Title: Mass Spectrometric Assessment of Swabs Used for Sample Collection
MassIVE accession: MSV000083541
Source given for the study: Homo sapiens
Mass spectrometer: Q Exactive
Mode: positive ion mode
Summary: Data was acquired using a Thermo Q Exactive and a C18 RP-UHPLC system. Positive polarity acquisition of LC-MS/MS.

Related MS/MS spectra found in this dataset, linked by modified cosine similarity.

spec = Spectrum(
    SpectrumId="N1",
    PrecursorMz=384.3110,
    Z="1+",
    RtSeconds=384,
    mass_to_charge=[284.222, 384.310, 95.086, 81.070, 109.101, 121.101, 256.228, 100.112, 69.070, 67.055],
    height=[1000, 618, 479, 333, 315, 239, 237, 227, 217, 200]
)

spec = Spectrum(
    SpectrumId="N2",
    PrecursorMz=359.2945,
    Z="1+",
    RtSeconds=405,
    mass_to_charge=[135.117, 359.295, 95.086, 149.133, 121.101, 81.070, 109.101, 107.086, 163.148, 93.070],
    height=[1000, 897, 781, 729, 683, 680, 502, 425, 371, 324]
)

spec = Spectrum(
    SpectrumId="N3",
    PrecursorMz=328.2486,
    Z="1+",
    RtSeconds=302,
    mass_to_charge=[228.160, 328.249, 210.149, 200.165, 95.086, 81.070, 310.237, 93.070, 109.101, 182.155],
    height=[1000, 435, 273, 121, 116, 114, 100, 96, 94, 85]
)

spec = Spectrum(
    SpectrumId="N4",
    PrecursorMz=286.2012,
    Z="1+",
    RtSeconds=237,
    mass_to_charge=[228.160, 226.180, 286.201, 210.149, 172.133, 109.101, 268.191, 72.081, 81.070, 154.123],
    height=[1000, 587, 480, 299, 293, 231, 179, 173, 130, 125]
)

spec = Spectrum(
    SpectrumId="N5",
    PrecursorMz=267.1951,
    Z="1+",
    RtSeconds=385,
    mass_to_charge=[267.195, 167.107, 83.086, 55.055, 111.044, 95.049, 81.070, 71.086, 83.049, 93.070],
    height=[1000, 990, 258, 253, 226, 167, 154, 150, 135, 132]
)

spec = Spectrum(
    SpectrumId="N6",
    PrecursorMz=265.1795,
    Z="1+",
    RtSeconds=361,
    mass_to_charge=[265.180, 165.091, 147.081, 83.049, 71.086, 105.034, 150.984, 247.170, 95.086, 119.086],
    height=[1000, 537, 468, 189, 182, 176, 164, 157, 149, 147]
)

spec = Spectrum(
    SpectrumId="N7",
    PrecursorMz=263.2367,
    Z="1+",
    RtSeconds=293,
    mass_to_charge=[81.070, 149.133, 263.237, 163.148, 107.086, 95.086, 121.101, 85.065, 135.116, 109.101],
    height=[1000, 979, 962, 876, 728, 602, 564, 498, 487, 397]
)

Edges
N2 vs N7: delta m/z 96.058, +C6H8O
N1 vs N7: delta m/z 121.074, +C4H11NO3
N1 vs N3: delta m/z 56.062, +C4H8
N3 vs N5: delta m/z 61.053, +C2H7NO
N3 vs N4: delta m/z 42.047, +C3H6
N5 vs N6: delta m/z 2.016, +H2

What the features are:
N2: C24H40O3, seen as [M+H-H2O]+. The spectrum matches Lithocholic acid, CC(CCC(=O)O)C1CCC2C3CCC4CC(O)CCC4(C)C3CCC12C (MSI level 2). Class: Lipids and lipid-like molecules > Steroids and steroid derivatives.
N7: The ion is C18H31O+.
N1: The ion is C22H42NO4+.
N3: The ion is C18H34NO4+.
N5: The ion is C16H27O3+.
N4: The ion is C15H28NO4+.
N6: The ion is C16H25O3+.
